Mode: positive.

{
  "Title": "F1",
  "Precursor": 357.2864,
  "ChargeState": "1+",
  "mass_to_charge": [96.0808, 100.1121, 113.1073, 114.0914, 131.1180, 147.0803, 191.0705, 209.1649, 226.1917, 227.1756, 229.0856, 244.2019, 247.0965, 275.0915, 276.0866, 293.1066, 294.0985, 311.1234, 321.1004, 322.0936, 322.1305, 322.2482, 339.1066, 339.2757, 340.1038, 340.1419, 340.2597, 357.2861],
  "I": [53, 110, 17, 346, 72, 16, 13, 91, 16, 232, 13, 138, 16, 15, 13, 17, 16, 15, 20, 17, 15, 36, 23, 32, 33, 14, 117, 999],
  "annotation": ["C6H10N+", "C6H14N+", "C6H13N2+", "C6H12NO+", "C6H15N2O+", "C10H11O+", "", "C12H21N2O+", "C12H24N3O+", "C12H23N2O2+", "", "C12H26N3O2+", "", "", "", "", "", "", "", "", "", "C18H32N3O2+", "", "C18H35N4O2+", "", "", "C18H34N3O3+", "C18H37N4O3+ precursor"]
}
C18H37N4O3+; most likely C18H36N4O3 as [M+H]+. No structure assigned. Confidence 0.96. RT = 160 s.
Chance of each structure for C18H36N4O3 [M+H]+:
  15% NCCCCCC(=O)NCCCCCC(=O)NCCCCCC(N)=O (in silico)
  85% something else

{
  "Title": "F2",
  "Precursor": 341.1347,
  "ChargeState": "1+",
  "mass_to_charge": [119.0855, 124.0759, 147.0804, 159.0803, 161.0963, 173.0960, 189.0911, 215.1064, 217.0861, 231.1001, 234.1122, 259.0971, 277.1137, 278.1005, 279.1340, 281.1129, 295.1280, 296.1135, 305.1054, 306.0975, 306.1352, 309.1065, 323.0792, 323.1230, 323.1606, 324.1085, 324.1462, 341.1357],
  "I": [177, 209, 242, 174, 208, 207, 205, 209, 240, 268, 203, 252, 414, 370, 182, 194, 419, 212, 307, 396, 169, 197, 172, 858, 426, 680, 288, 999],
  "annotation": ["C9H11+", "C7H10NO+", "C10H11O+", "C11H11O+", "C11H13O+", "C12H13O+", "C12H13O2+", "C14H15O2+", "C13H13O3+", "", "C13H16NO3+", "", "", "", "C14H19N2O4+", "C13H17N2O5+", "C14H19N2O5+", "C14H18NO6+", "", "C15H16NO6+", "", "C14H17N2O6+", "", "C15H19N2O6+", "", "C15H18NO7+", "", "C15H21N2O7+ precursor"]
}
Composition C15H21N2O7+; not identified further. Confidence 0.95. RT = 161 s

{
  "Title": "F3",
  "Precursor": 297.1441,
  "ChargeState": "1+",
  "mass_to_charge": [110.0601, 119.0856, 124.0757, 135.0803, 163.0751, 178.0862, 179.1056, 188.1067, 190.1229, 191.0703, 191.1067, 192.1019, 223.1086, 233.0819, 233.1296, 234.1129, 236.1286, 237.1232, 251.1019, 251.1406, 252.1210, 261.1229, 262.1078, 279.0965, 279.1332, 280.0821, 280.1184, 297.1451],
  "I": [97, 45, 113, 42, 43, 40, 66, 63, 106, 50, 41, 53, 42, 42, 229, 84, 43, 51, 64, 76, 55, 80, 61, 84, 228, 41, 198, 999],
  "annotation": ["C6H8NO+", "C9H11+", "C7H10NO+", "C9H11O+", "C10H11O2+", "C10H12NO2+", "", "C12H14NO+", "C12H16NO+", "C11H11O3+", "C12H15O2+", "C11H14NO2+", "C11H15N2O3+", "C13H13O4+", "C13H17N2O2+", "C13H16NO3+", "C13H18NO3+", "C12H17N2O3+", "C12H15N2O4+", "C13H19N2O3+", "", "C14H17N2O3+", "C14H16NO4+", "", "C14H19N2O4+", "", "C14H18NO5+", "C14H21N2O5+ precursor"]
}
Composition C14H21N2O5+; not identified further. Confidence 0.99. RT = 163 s

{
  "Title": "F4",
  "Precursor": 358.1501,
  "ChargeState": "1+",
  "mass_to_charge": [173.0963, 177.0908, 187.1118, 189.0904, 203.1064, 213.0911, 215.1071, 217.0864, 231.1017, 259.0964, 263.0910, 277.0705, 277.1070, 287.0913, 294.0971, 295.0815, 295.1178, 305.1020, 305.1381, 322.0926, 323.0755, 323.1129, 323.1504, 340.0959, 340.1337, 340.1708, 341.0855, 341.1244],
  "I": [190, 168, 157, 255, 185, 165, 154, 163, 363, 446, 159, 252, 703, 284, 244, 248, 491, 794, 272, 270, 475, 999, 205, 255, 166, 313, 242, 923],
  "annotation": ["C12H13O+", "C11H13O2+", "C13H15O+", "C12H13O2+", "C13H15O2+", "C14H13O2+", "C14H15O2+", "C13H13O3+", "C14H15O3+", "C15H15O4+", "C14H15O5+", "C14H13O6+", "C15H17O5+", "C16H15O5+", "C14H16NO6+", "C14H15O7+", "C15H19O6+", "C16H17O6+", "", "", "", "C16H19O7+", "", "", "", "", "", "C16H21O8+"]
}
Composition C16H24NO8+; not identified further. Confidence 1.00. RT = 164 s

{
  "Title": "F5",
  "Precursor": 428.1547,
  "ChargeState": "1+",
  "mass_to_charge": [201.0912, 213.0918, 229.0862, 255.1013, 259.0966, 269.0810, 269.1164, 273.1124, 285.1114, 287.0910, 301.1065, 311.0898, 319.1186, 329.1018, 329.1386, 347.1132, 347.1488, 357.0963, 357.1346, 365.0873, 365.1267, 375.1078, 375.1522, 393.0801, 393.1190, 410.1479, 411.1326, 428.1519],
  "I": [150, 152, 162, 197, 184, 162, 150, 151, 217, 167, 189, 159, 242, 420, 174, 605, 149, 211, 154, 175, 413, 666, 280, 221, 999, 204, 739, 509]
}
Unassigned. RT = 167 s

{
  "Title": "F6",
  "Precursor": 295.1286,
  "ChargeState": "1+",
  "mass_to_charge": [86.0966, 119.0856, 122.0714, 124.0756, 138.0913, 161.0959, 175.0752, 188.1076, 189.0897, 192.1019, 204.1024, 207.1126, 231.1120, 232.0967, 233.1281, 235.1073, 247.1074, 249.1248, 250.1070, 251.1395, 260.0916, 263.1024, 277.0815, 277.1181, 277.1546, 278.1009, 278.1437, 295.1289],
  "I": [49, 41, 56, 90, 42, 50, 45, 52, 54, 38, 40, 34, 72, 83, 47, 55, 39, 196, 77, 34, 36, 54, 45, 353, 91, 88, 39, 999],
  "annotation": ["C5H12N+", "C9H11+", "", "C7H10NO+", "C8H12NO+", "C11H13O+", "C11H11O2+", "C12H14NO+", "", "C11H14NO2+", "C12H14NO2+", "C11H15N2O2+", "C13H15N2O2+", "C13H14NO3+", "C13H17N2O2+", "C12H15N2O3+", "C13H15N2O3+", "C13H17N2O3+", "C13H16NO4+", "C13H19N2O3+", "C14H14NO4+", "C13H15N2O4+", "", "C14H17N2O4+", "", "C14H16NO5+", "", "C14H19N2O5+ precursor"]
}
Composition C14H19N2O5+; not identified further. Confidence 1.00. RT = 168 s

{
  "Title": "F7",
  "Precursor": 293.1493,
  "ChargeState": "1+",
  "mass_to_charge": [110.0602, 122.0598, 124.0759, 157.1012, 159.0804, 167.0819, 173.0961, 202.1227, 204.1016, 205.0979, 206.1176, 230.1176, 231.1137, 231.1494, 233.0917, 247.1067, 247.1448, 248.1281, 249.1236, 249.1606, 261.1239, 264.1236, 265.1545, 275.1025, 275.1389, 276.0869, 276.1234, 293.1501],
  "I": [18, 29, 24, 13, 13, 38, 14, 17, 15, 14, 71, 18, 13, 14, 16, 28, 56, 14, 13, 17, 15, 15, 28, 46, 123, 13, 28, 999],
  "annotation": ["C6H8NO+", "C7H8NO+", "C7H10NO+", "C12H13+", "C11H11O+", "C8H11N2O2+", "C12H13O+", "C13H16NO+", "C12H14NO2+", "C11H13N2O2+", "C12H16NO2+", "C14H16NO2+", "C13H15N2O2+", "C14H19N2O+", "C12H13N2O3+", "C13H15N2O3+", "C14H19N2O2+", "C14H18NO3+", "C13H17N2O3+", "C14H21N2O2+", "C14H17N2O3+", "C14H18NO4+", "C14H21N2O3+", "", "C15H19N2O3+", "", "C15H18NO4+", "C15H21N2O4+ precursor"]
}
Composition C15H21N2O4+; not identified further. Confidence 0.99. RT = 170 s

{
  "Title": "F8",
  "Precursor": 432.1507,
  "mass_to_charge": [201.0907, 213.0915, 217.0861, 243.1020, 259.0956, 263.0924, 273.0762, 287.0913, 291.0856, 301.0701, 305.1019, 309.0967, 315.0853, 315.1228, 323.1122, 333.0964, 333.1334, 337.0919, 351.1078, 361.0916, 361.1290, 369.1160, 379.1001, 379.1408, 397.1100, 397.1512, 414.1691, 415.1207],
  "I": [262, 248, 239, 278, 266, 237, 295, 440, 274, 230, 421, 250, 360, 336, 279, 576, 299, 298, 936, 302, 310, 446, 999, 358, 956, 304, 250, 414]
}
No confident match or formula. RT = 170 s

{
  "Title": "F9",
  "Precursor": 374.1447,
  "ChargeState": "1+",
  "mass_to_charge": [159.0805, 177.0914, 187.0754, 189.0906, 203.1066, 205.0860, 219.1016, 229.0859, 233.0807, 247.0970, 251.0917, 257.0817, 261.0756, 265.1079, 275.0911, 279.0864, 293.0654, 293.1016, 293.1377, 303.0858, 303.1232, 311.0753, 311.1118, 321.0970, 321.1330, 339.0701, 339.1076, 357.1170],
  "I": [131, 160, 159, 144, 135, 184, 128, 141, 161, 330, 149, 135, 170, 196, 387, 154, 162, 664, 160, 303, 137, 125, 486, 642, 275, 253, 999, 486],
  "annotation": ["C11H11O+", "C11H13O2+", "C12H11O2+", "C12H13O2+", "C13H15O2+", "C12H13O3+", "C13H15O3+", "C14H13O3+", "C13H13O4+", "C14H15O4+", "C13H15O5+", "C15H13O4+", "C14H13O5+", "C14H17O5+", "C15H15O5+", "C14H15O6+", "C14H13O7+", "C15H17O6+", "", "C16H15O6+", "", "C14H15O8+", "C15H19O7+", "C16H17O7+", "", "", "C16H19O8+", "C16H21O9+"]
}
C16H24NO9+; most likely C16H20O9 as [M+NH4]+. No structure assigned. Confidence 0.97. RT = 171 s

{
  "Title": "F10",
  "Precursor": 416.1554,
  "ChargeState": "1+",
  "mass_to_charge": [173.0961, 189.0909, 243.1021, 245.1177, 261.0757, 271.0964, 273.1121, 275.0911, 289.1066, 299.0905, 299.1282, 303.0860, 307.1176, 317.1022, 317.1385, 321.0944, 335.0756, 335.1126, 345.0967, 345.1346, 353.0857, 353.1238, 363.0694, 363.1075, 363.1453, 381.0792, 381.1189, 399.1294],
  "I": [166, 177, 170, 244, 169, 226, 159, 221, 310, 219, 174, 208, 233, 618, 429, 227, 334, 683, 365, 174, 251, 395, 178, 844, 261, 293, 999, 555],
  "annotation": ["C12H13O+", "C12H13O2+", "C15H15O3+", "C15H17O3+", "", "C16H15O4+", "C16H17O4+", "C15H15O5+", "C16H17O5+", "C17H15O5+", "", "C16H15O6+", "C16H19O6+", "C17H17O6+", "", "", "C16H15O8+", "C17H19O7+", "C18H17O7+", "", "C16H17O9+", "C17H21O8+", "", "C18H19O8+", "", "", "C18H21O9+", "C18H23O10+"]
}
C18H26NO10+; most likely C18H22O10 as [M+NH4]+. No structure assigned. Confidence 0.98. RT = 172 s

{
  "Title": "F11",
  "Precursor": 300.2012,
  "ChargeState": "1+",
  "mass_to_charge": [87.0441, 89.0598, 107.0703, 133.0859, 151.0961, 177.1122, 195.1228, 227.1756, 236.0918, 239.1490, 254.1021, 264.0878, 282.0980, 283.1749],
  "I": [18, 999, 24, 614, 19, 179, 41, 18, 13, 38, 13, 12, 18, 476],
  "annotation": ["", "C4H9O2+ (piece *CCOCCO)", "", "C6H13O3+ (piece *CCOCCOCCO)", "", "", "C8H19O5+ (piece *OCCOCCOCCOCCO)", "", "", "", "", "", "", "C12H27O7+"]
}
Hexaethylene glycol, OCCOCCOCCOCCOCCOCCO; C12H26O7, [M+NH4]+. No standard was run. Class: Organooxygen compounds. Confidence 0.95. RT = 172 s.
Chance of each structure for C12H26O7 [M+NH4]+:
  95% Hexaethylene glycol, OCCOCCOCCOCCOCCOCCO
  5% something else

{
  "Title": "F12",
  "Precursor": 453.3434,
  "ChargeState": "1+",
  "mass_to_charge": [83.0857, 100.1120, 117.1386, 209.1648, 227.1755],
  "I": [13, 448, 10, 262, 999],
  "annotation": ["", "C6H14N+", "", "C12H21N2O+", "C12H23N2O2+"]
}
Composition C24H45N4O4+; not identified further. Confidence 0.91. RT = 173 s

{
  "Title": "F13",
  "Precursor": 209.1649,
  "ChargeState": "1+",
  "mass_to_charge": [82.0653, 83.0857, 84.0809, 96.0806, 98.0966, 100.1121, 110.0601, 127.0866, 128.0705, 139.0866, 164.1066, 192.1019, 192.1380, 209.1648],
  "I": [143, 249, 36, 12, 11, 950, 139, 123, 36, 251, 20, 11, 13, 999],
  "annotation": ["C5H8N+", "C6H11+", "", "", "", "C6H14N+", "C6H8NO+", "C6H11N2O+", "", "C7H11N2O+", "", "", "", "C12H21N2O+ precursor"]
}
Composition C12H21N2O+; not identified further. Confidence 1.00. RT = 173 s

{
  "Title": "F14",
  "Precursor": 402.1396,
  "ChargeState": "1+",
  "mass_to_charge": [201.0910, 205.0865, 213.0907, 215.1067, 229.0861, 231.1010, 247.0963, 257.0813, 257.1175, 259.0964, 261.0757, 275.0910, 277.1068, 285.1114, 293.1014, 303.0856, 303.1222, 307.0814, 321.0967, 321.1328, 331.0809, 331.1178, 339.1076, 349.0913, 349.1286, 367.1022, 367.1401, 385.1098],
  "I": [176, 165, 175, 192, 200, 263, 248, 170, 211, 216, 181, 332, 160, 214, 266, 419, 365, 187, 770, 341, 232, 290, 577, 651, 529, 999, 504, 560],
  "annotation": ["C13H13O2+", "C12H13O3+", "C14H13O2+", "C14H15O2+", "C14H13O3+", "C14H15O3+", "C14H15O4+", "C15H13O4+", "C16H17O3+", "C15H15O4+", "C14H13O5+", "C15H15O5+", "C15H17O5+", "", "C15H17O6+", "C16H15O6+", "", "C15H15O7+", "C16H17O7+", "", "C17H15O7+", "", "C16H19O8+", "C17H17O8+", "", "C17H19O9+", "", ""]
}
C17H24NO10+; most likely C17H20O10 as [M+NH4]+. No structure assigned. Confidence 0.94. RT = 174 s

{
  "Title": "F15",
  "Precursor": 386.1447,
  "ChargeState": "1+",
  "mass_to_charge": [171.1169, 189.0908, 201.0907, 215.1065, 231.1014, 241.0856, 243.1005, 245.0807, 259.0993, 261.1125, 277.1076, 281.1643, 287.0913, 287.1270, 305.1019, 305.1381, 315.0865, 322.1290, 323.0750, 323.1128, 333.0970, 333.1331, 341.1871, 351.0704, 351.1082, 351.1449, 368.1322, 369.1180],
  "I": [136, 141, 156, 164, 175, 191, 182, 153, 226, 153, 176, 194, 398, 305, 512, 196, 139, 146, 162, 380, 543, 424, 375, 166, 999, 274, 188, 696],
  "annotation": ["C13H15+", "C12H13O2+", "C13H13O2+", "C14H15O2+", "C14H15O3+", "C15H13O3+", "C15H15O3+", "C14H13O4+", "", "C15H17O4+", "C15H17O5+", "", "C16H15O5+", "", "C16H17O6+", "", "C17H15O6+", "C16H20NO6+", "C15H15O8+", "C16H19O7+", "C17H17O7+", "", "", "", "C17H19O8+", "", "C17H22NO8+", "C17H21O9+"]
}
C17H24NO9+; most likely C17H20O9 as [M+NH4]+. No structure assigned. Confidence 0.92. RT = 174 s

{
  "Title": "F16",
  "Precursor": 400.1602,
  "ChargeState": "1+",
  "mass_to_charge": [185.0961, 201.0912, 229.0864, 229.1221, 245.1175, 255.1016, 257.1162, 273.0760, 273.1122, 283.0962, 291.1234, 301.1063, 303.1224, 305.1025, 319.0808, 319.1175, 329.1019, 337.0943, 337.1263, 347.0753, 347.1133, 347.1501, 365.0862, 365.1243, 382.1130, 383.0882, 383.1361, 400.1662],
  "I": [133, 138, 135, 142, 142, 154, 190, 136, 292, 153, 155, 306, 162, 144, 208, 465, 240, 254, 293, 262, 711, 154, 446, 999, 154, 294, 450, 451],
  "annotation": ["C13H13O+", "C13H13O2+", "", "C15H17O2+", "C15H17O3+", "C16H15O3+", "C16H17O3+", "C15H13O5+", "C16H17O4+", "C17H15O4+", "C16H19O5+", "C17H17O5+", "C17H19O5+", "C16H17O6+", "C16H15O7+", "C17H19O6+", "C18H17O6+", "", "", "", "C18H19O7+", "", "", "C18H21O8+", "", "", "", ""]
}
C18H26NO9+; most likely C18H22O9 as [M+NH4]+. No structure assigned. Confidence 0.98. RT = 176 s

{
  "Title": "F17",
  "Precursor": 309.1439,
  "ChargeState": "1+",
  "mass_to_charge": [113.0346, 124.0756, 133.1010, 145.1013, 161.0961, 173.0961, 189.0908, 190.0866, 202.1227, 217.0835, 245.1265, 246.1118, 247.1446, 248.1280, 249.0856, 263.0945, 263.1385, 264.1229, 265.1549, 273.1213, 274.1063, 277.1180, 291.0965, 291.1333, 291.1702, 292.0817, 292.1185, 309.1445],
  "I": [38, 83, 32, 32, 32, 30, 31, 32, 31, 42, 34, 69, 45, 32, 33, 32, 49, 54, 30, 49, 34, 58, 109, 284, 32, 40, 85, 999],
  "annotation": ["C4H5N2O2+", "C7H10NO+", "C10H13+", "C11H13+", "C11H13O+", "C12H13O+", "C12H13O2+", "C11H12NO2+", "C13H16NO+", "", "", "C14H16NO3+", "C14H19N2O2+", "C14H18NO3+", "", "", "C14H19N2O3+", "C14H18NO4+", "C14H21N2O3+", "", "C15H16NO4+", "C14H17N2O4+", "", "C15H19N2O4+", "", "", "C15H18NO5+", "C15H21N2O5+ precursor"]
}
Composition C15H21N2O5+; not identified further. Confidence 0.99. RT = 176 s

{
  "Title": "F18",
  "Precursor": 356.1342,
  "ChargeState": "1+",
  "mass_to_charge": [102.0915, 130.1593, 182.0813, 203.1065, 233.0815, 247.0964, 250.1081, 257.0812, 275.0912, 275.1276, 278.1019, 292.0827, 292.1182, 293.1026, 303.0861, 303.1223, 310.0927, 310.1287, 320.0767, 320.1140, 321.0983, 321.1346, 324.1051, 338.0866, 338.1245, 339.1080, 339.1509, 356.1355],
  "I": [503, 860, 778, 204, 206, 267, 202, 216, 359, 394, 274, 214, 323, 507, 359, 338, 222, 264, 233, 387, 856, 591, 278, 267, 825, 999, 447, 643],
  "annotation": ["C5H12NO+", "", "C9H12NO3+", "C13H15O2+", "C13H13O4+", "C14H15O4+", "C13H16NO4+", "C15H13O4+", "C15H15O5+", "", "C14H16NO5+", "C14H14NO6+", "C15H18NO5+", "C15H17O6+", "C16H15O6+", "", "C14H16NO7+", "C15H20NO6+", "", "C16H18NO6+", "C16H17O7+", "", "", "", "C16H20NO7+", "C16H19O8+", "", "C16H22NO8+ precursor"]
}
Best ion formula, uncertain: C16H22NO8+. Confidence 0.64. RT = 177 s

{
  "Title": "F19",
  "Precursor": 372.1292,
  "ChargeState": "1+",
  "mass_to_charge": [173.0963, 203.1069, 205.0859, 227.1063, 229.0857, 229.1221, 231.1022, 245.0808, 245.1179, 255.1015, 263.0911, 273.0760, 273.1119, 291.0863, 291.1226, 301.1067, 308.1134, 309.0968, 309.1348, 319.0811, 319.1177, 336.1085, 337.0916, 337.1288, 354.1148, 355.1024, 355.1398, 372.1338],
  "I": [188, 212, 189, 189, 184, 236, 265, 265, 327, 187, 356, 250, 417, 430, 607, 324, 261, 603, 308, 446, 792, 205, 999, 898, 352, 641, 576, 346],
  "annotation": ["C12H13O+", "C13H15O2+", "C12H13O3+", "C15H15O2+", "C14H13O3+", "C15H17O2+", "C14H15O3+", "C14H13O4+", "C15H17O3+", "", "C14H15O5+", "C15H13O5+", "", "C15H15O6+", "", "", "C15H18NO6+", "C15H17O7+", "", "C16H15O7+", "", "C16H18NO7+", "C16H17O8+", "", "", "C16H19O9+", "", ""]
}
Composition C16H22NO9+; not identified further. Confidence 1.00. RT = 178 s

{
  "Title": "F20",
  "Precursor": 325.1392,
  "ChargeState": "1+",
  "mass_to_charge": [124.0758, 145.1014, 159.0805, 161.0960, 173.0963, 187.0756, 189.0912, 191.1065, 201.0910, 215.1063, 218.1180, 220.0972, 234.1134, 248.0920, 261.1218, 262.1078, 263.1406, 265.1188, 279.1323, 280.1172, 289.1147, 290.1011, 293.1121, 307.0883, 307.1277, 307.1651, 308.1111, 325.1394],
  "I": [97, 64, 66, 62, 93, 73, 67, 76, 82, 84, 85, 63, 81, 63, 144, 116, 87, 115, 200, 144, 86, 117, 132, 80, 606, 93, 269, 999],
  "annotation": ["C7H10NO+", "C11H13+", "C11H11O+", "C11H13O+", "C12H13O+", "C12H11O2+", "C12H13O2+", "C12H15O2+", "C13H13O2+", "C14H15O2+", "C13H16NO2+", "C12H14NO3+", "C13H16NO3+", "C13H14NO4+", "", "C14H16NO4+", "C14H19N2O3+", "C13H17N2O4+", "", "C14H18NO5+", "", "C15H16NO5+", "C14H17N2O5+", "", "C15H19N2O5+", "", "C15H18NO6+", "C15H21N2O6+ precursor"]
}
Composition C15H21N2O6+; not identified further. Confidence 0.99. RT = 178 s

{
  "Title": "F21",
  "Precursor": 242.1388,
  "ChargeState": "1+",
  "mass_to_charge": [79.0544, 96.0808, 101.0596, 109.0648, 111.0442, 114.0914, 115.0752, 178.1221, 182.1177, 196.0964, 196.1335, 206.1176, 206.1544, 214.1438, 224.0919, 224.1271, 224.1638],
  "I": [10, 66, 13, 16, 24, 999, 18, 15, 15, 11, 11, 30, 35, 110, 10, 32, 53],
  "annotation": ["", "C6H10N+", "", "", "", "C6H12NO+", "", "", "", "", "", "", "", "C11H20NO3+", "", "", ""]
}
Composition C12H20NO4+; not identified further. Confidence 1.00. RT = 180 s.
Chance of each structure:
  35% 6-(5-carboxypentylamino)-6-oxohexanoic acid, O=C(O)CCCCCNC(=O)CCCCC(=O)O as [M+H-H2O]+
  5% 6-(2,7-dioxoazepan-1-yl)hexanoic acid, O=C(O)CCCCCN1C(=O)CCCCC1=O as [M+H]+
  60% something else

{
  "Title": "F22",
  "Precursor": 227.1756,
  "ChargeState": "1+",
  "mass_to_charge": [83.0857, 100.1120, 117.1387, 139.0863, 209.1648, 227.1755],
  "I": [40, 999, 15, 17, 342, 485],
  "annotation": ["C6H11+", "C6H14N+", "", "", "C12H21N2O+", "C12H23N2O2+ precursor"]
}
Composition C12H23N2O2+; not identified further. Confidence 1.00. RT = 181 s

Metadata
Source given for the study: environmental samples
Mass spectrometer: Q Exactive
Method: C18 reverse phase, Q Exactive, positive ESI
Extract: solid phase extraction (PPL), methanol
Material: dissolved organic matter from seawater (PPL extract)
Dataset: Lab ETNP 2017 and 2018
MassIVE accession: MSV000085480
